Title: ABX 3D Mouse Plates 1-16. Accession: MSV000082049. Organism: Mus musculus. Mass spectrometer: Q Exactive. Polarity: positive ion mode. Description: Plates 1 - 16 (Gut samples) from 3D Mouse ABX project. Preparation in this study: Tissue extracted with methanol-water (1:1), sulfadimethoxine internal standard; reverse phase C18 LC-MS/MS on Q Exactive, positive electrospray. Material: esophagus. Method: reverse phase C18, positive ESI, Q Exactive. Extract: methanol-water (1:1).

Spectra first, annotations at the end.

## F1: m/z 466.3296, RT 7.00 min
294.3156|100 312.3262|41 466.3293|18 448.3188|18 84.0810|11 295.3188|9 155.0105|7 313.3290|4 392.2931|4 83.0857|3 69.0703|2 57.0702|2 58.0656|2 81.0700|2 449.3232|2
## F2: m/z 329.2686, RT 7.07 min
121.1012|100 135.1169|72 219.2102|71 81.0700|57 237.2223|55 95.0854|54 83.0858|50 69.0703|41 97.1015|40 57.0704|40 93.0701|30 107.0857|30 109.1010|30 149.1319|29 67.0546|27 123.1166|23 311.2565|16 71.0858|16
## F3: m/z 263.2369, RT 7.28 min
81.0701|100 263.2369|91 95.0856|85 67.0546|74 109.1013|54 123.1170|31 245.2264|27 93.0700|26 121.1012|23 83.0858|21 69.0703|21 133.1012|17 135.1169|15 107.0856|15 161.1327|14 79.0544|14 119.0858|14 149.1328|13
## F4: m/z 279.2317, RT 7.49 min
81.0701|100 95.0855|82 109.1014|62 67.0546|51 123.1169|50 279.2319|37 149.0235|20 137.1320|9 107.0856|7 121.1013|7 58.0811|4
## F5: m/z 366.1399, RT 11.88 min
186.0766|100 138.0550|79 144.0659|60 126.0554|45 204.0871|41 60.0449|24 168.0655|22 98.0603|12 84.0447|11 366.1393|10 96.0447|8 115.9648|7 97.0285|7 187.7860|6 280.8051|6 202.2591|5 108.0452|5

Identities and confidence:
F1 (466.3296): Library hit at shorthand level: LPE O-18:1 | C23H48NO6P | [M+H]+. (ether lysophosphatidylethanolamine).
Peak assignments: 155.0105: C3H8O5P+; 294.3156: C20H40N+; 312.3262: C20H42NO+; 392.2931: C20H43NO4P+; 448.3188: C23H47NO5P+; 466.3293: precursor
F2 (329.2686): [M+H]+ of MG 16:1, C19H36O4; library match, given at the level the spectrum supports. Class: monoacylglycerol.
Peak assignments: 57.0704: C4H9+; 67.0546: C5H7+; 69.0703: C5H9+; 71.0858: C5H11+; 81.0700: C6H9+; 83.0858: C6H11+; 93.0701: C7H9+; 95.0854: C7H11+; 97.1015: C7H13+; 107.0857: C8H11+; 109.1010: C8H13+; 121.1012: C9H13+; 123.1166: C9H15+; 135.1169: C10H15+; 149.1319: C11H17+; 219.2102: C16H27+; 237.2223: C16H29O+
F3 (263.2369): Lipid FA 18:2 (C18H32O2, [M+H-H2O]+), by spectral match. Compound class: fatty acid.
Peak assignments: 67.0546: C5H7+; 69.0703: C5H9+; 79.0544: C6H7+; 81.0701: C6H9+; 83.0858: C6H11+; 93.0700: C7H9+; 95.0856: C7H11+; 107.0856: C8H11+; 109.1013: C8H13+; 119.0858: C9H11+; 121.1012: C9H13+; 123.1170: C9H15+; 133.1012: C10H13+; 135.1169: C10H15+; 149.1328: C11H17+; 161.1327: C12H17+; 263.2369: precursor
F4 (279.2317): Lipid FA 18:3 (C18H30O2, [M+H]+), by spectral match. Double-bond position and branching are not determined. (fatty acid).
Peak assignments: 67.0546: C5H7+; 81.0701: C6H9+; 95.0855: C7H11+; 109.1014: C8H13+; 121.1013: C9H13+; 123.1169: C9H15+; 137.1320: C10H17+; 279.2319: precursor
F5 (366.1399): Level 2: Glycan Lacto-N-biose | C14H25NO11 | [M+H-H2O]+ | CC(=O)NC1C(O)OC(CO)C(O)C1OC1OC(CO)C(O)C(O)C1O Stereochemistry is not determined. (Organooxygen compounds).
Peak assignments: 84.0447: C4H6NO+; 96.0447: C5H6NO+; 97.0285: C5H5O2+; 98.0603: C5H8NO+; 126.0554: C6H8NO2+; 138.0550: C7H8NO2+; 144.0659: C6H10NO3+; 168.0655: C8H10NO3+; 186.0766: C8H12NO4+; 204.0871: C8H14NO5+; 366.1393: precursor
